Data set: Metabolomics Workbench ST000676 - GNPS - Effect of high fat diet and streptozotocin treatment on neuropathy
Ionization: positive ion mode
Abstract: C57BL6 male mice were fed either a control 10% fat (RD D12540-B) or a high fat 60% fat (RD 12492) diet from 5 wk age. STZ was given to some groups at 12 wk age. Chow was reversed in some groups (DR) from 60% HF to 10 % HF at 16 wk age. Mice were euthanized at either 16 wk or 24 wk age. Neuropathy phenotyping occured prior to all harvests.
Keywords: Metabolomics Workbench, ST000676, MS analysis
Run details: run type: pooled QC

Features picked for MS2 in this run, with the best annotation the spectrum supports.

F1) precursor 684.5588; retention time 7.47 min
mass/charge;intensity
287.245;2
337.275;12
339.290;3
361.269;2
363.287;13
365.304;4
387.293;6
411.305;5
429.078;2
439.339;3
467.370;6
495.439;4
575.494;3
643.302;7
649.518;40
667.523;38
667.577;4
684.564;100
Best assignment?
The ion is best explained as C43H74NO5+.
Assigned peaks: 649.518 = C43H69O4+ (loss of H2O + NH3) | 495.439 = C31H59O4+ | 467.370 = C28H51O5+ | 439.339 = C26H47O5+ | 365.304 = C23H41O3+ | 363.287 = C23H39O3+ | 339.290 = C21H39O3+

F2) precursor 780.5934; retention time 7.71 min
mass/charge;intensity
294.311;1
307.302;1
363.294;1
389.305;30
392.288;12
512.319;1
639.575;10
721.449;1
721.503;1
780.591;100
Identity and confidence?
The ion is C45H83NO7P+. Likely class: Glycerophospholipids.
Assigned peaks: 780.591 = C45H83NO7P+ precursor | 639.575 = C43H75O3+ | 389.305 = C25H41O3+

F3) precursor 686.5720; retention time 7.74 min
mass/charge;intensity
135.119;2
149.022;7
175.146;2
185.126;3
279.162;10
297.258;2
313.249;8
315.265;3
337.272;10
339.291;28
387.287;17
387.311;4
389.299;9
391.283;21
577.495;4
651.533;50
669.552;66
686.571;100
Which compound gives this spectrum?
Fragments are those of a diacylglycerol. Mass fits DG 40:6, C43H72O5, as [M+NH4]+.
Assigned peaks: 686.571 = C43H76NO5+ precursor | 651.533 = C43H71O4+ (loss of H2O + NH3) | 577.495 = C40H65O2+ | 391.283 = C24H39O4+ | 387.311 = C22H43O5+ | 387.287 = C25H39O3+ | 339.291 = C21H39O3+ | 337.272 = C21H37O3+ | 279.162 = C19H21NO+• | 149.022 = C8H5O3+

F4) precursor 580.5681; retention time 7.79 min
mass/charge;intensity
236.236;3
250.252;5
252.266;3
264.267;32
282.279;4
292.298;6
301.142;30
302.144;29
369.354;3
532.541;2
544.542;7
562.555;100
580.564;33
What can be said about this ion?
Head-group and chain ions give ceramide: Cer 18:1;O2/19:0, C37H73NO3, [M+H]+.
Assigned peaks: 580.564 = C37H74NO3+ precursor | 562.555 = C37H72NO2+ (loss of H2O) | 544.542 = C37H70NO+ (loss of 2 H2O) | 292.298 = C20H38N+ | 282.279 = C18H36NO+ | 264.267 = C18H34N+ | 250.252 = C17H32N+

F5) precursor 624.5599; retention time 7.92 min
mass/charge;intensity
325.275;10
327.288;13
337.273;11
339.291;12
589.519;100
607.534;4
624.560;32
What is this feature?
C38H74NO5+; most likely C38H70O5 as [M+NH4]+. No structure assigned.
Assigned peaks: 624.560 = C38H74NO5+ precursor | 589.519 = C38H69O4+ (loss of H2O + NH3) | 337.273 = C21H37O3+ | 327.288 = C20H39O3+ | 325.275 = C20H37O3+

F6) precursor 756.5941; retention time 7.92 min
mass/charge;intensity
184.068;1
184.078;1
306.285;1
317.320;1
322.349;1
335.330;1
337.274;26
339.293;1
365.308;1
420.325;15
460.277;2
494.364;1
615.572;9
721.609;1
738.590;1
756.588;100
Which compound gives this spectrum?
C43H83NO7P+; most likely C43H82NO7P as [M+H]+. No structure assigned. Likely class: Glycerophospholipids.
Assigned peaks: 756.588 = C43H83NO7P+ precursor | 615.572 = C41H75O3+ | 420.325 = C22H47NO4P+ | 337.274 = C21H37O3+

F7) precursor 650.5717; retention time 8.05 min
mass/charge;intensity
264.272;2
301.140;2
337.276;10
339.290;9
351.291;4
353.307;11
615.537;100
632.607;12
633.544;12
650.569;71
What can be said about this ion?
C40H76NO5+; most likely C40H72O5 as [M+NH4]+. No structure assigned.
Assigned peaks: 650.569 = C40H76NO5+ precursor | 633.544 = C40H73O5+ (loss of NH3) | 615.537 = C40H71O4+ (loss of H2O + NH3) | 339.290 = C21H39O3+ | 337.276 = C24H35N+•

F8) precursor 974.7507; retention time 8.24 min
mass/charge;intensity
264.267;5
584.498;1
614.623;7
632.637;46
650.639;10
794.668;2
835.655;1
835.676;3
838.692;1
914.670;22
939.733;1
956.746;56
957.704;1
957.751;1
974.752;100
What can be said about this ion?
C54H104NO13+; most likely C54H103NO13 as [M+H]+. No structure assigned.
Assigned peaks: 974.752 = C54H104NO13+ precursor | 956.746 = C54H102NO12+ (loss of H2O) | 914.670 = C51H94O13+• | 650.639 = C42H84NO3+ | 632.637 = C42H82NO2+ | 614.623 = C42H80NO+ | 264.267 = C18H34N+

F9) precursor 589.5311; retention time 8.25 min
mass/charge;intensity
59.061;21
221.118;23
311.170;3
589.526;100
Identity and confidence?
The ion is C37H69N2O3+. Another ion of the same compound would help confirm this.
Assigned peaks: 589.526 = C37H69N2O3+ precursor | 221.118 = C13H17O3+ | 59.061 = C2H7N2+

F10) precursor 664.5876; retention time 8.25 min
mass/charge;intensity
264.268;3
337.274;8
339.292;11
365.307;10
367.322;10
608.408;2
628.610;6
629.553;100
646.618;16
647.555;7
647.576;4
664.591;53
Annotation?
C41H78NO5+; most likely C41H74O5 as [M+NH4]+. No structure assigned.
Assigned peaks: 664.591 = C41H78NO5+ precursor | 629.553 = C41H73O4+ (loss of H2O + NH3) | 367.322 = C23H43O3+ | 339.292 = C24H37N+• | 337.274 = C21H37O3+

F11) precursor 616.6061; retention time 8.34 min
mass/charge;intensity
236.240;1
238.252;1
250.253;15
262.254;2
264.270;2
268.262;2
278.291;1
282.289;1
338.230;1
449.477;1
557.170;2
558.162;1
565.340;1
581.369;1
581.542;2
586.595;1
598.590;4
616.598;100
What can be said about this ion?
C41H78NO2+; most likely C41H79NO3 as [M+H-H2O]+. No structure assigned.
Assigned peaks: 616.598 = C41H78NO2+ precursor | 598.590 = C41H76NO+ (loss of H2O) | 586.595 = C40H76NO+ (loss of CH2O) | 268.262 = C17H34NO+ | 264.270 = C18H34N+ | 262.254 = C18H32N+ | 250.253 = C17H32N+ | 238.252 = C16H32N+

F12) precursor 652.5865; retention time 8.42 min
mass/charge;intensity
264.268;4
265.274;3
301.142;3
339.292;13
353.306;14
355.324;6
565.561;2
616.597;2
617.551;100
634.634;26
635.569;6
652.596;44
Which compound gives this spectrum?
C40H78NO5+; most likely C40H74O5 as [M+NH4]+. No structure assigned. Likely class: Glycerolipids.
Assigned peaks: 617.551 = C40H73O4+ (loss of H2O + NH3) | 353.306 = C22H41O3+ | 339.292 = C24H37N+•

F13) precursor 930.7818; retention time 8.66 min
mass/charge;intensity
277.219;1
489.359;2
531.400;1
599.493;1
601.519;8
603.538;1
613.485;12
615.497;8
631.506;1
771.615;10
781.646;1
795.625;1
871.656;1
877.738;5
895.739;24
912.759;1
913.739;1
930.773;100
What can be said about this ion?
The ion is C57H104NO8+.
Assigned peaks: 930.773 = C57H104NO8+ precursor | 895.739 = C57H99O7+ (loss of H2O + NH3) | 877.738 = C53H99NO8+• | 771.615 = C48H83O7+ | 615.497 = C39H67O5+ | 613.485 = C39H65O5+ | 603.538 = C39H71O4+ | 601.519 = C39H69O4+ | 531.400 = C33H55O5+

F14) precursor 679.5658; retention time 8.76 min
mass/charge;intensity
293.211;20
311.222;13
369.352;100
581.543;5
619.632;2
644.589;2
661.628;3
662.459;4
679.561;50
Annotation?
The ion is C45H75O4+. Likely class: Steroids and steroid derivatives.
Assigned peaks: 679.561 = C45H75O4+ precursor | 369.352 = C27H45+ | 311.222 = C18H31O4+ | 293.211 = C18H29O3+

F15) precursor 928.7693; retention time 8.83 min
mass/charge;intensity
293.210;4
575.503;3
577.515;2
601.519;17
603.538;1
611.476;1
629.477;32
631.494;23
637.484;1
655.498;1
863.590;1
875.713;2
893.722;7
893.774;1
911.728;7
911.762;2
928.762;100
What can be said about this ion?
C57H102NO8+; most likely C57H98O8 as [M+NH4]+. No structure assigned.
Assigned peaks: 928.762 = C57H102NO8+ precursor | 911.728 = C57H99O8+ (loss of NH3) | 893.722 = C57H97O7+ (loss of H2O + NH3) | 875.713 = C57H95O6+ (loss of 2 H2O + NH3) | 631.494 = C39H67O6+ | 629.477 = C39H65O6+ | 601.519 = C39H69O4+ | 577.515 = C37H69O4+ | 575.503 = C37H67O4+ | 293.210 = C18H29O3+

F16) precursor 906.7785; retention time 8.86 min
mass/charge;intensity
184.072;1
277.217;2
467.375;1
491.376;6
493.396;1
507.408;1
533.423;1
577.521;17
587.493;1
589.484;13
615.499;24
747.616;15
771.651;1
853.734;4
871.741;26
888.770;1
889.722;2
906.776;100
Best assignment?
The ion is C55H104NO8+.
Assigned peaks: 906.776 = C55H104NO8+ precursor | 871.741 = C55H99O7+ (loss of H2O + NH3) | 747.616 = C46H83O7+ | 589.484 = C37H65O5+ | 577.521 = C37H69O4+ | 277.217 = C18H29O2+

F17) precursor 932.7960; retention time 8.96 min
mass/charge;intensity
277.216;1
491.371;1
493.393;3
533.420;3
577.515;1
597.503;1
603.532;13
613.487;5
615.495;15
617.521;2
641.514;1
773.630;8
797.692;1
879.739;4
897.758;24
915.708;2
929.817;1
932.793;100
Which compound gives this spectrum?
The ion is C57H106NO8+.
Assigned peaks: 932.793 = C57H106NO8+ precursor | 897.758 = C57H101O7+ (loss of H2O + NH3) | 879.739 = C57H99O6+ (loss of 2 H2O + NH3) | 773.630 = C48H85O7+ | 615.495 = C39H67O5+ | 603.532 = C39H71O4+ | 577.515 = C37H69O4+ | 533.420 = C33H57O5+ | 493.393 = C33H51NO2+• | 491.371 = C30H51O5+ | 277.216 = C18H29O2+

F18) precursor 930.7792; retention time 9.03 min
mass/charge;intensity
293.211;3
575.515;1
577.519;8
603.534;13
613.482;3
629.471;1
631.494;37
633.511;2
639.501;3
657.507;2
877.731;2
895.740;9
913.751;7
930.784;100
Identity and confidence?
[M+NH4]+ of C57H100O8. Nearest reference: TG 54:5;O2; the fit is partial.
Assigned peaks: 930.784 = C57H104NO8+ precursor | 913.751 = C57H101O8+ (loss of NH3) | 631.494 = C39H67O6+ | 603.534 = C39H71O4+ | 293.211 = C18H29O3+

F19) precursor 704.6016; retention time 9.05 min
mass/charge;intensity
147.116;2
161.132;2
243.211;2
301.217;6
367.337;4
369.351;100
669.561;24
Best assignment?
[M+NH4]+ of CE 20:5;O, C47H74O3.
Assigned peaks: 669.561 = C47H73O2+ (loss of H2O + NH3) | 369.351 = C27H45+ | 367.337 = C27H43+ | 301.217 = C20H29O2+

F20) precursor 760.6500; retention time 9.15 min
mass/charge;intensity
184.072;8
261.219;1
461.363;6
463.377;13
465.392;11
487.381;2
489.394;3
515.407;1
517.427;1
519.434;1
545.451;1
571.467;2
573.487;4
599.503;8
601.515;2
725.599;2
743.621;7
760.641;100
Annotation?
Lipid: TG 44:4 (C47H82O6, [M+NH4]+).
Assigned peaks: 760.641 = C47H86NO6+ precursor | 743.621 = C47H83O6+ (loss of NH3) | 601.515 = C39H69O4+ | 599.503 = C39H67O4+ | 573.487 = C37H65O4+ | 571.467 = C37H63O4+ | 517.427 = C33H57O4+ | 515.407 = C33H55O4+ | 489.394 = C31H53O4+ | 487.381 = C31H51O4+ | 465.392 = C29H53O4+ | 463.377 = C29H51O4+ | 461.363 = C29H49O4+

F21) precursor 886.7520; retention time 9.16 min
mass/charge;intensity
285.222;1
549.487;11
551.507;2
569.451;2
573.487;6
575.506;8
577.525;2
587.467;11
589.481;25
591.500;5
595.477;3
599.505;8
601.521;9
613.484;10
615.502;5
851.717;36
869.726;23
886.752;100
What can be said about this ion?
Best ion formula, uncertain: C55H100NO7+.
Assigned peaks: 886.752 = C55H100NO7+ precursor | 869.726 = C55H97O7+ (loss of NH3) | 851.717 = C55H95O6+ (loss of H2O + NH3) | 615.502 = C39H67O5+ | 613.484 = C39H65O5+ | 601.521 = C39H69O4+ | 599.505 = C39H67O4+ | 591.500 = C37H67O5+ | 589.481 = C37H65O5+ | 587.467 = C37H63O5+ | 575.506 = C37H67O4+ | 573.487 = C37H65O4+ | 549.487 = C35H65O4+

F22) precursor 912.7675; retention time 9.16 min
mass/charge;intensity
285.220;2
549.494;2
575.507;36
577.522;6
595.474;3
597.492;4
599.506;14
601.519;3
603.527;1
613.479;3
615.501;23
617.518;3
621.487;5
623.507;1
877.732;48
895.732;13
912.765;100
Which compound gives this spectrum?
The ion is C57H102NO7+.
Assigned peaks: 912.765 = C57H102NO7+ precursor | 895.732 = C57H99O7+ (loss of NH3) | 877.732 = C57H97O6+ (loss of H2O + NH3) | 615.501 = C39H67O5+ | 613.479 = C39H65O5+ | 601.519 = C39H69O4+ | 599.506 = C39H67O4+ | 595.474 = C39H63O4+ | 285.220 = C20H29O+

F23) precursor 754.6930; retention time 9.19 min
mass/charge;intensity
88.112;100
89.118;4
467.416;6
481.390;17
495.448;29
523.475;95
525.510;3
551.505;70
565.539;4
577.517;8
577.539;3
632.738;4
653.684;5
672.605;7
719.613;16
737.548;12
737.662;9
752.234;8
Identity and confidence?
The ion is C46H92NO6+.
Assigned peaks: 737.662 = C46H89O6+ (loss of NH3) | 653.684 = C43H89O3+ | 551.505 = C35H67O4+ | 523.475 = C33H63O4+

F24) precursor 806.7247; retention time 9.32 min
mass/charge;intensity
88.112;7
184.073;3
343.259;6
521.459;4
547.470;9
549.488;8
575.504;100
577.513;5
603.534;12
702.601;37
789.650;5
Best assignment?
C50H96NO6+; most likely C50H92O6 as [M+NH4]+. No structure assigned. Likely class: Glycerolipids.
Assigned peaks: 603.534 = C39H71O4+ | 575.504 = C37H67O4+ | 549.488 = C35H65O4+ | 547.470 = C35H63O4+ | 521.459 = C33H61O4+

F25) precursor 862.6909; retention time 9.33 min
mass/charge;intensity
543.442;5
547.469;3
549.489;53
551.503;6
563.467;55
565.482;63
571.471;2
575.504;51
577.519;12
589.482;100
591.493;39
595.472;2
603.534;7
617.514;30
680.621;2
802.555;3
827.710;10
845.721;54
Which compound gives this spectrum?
Best ion formula, uncertain: C55H92NO6+.
Assigned peaks: 617.514 = C39H69O5+ | 603.534 = C39H71O4+ | 591.493 = C37H67O5+ | 589.482 = C37H65O5+ | 577.519 = C37H69O4+ | 575.504 = C37H67O4+ | 565.482 = C35H65O5+ | 563.467 = C35H63O5+ | 551.503 = C35H67O4+ | 549.489 = C35H65O4+ | 543.442 = C35H59O4+

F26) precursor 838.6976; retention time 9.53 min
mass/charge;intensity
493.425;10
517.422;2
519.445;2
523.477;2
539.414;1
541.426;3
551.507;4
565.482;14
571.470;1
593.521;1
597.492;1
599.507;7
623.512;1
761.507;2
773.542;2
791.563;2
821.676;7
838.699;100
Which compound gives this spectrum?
The ion is best explained as C53H92NO6+.
Assigned peaks: 838.699 = C53H92NO6+ precursor | 599.507 = C39H67O4+ | 597.492 = C39H65O4+ | 571.470 = C37H63O4+ | 565.482 = C35H65O5+ | 541.426 = C35H57O4+ | 523.477 = C36H61NO+• | 517.422 = C33H57O4+ | 493.425 = C31H57O4+

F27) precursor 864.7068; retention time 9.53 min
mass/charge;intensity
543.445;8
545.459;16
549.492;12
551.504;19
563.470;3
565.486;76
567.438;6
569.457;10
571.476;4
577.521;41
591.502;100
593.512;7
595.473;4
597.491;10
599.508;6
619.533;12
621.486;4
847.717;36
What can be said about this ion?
The ion is C55H94NO6+.
Assigned peaks: 597.491 = C39H65O4+ | 593.512 = C37H69O5+ | 569.457 = C37H61O4+ | 567.438 = C37H59O4+ | 551.504 = C35H67O4+ | 549.492 = C38H63NO+•

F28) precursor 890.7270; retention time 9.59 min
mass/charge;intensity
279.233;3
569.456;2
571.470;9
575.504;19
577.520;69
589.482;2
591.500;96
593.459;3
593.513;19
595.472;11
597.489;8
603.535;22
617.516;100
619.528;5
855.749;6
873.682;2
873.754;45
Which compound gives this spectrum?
The ion is C57H96NO6+.
Assigned peaks: 619.528 = C39H71O5+ | 603.535 = C39H71O4+ | 597.489 = C39H65O4+ | 595.472 = C39H63O4+ | 593.513 = C37H69O5+ | 591.500 = C37H67O5+ | 577.520 = C37H69O4+ | 575.504 = C37H67O4+ | 571.470 = C37H63O4+

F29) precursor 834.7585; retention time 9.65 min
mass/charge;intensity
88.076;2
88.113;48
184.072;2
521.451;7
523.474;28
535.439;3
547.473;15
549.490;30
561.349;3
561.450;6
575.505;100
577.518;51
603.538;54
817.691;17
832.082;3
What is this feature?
The ion is C52H100NO6+.
Assigned peaks: 603.538 = C39H71O4+ | 577.518 = C37H69O4+ | 575.505 = C37H67O4+ | 549.490 = C35H65O4+ | 547.473 = C35H63O4+ | 523.474 = C33H63O4+
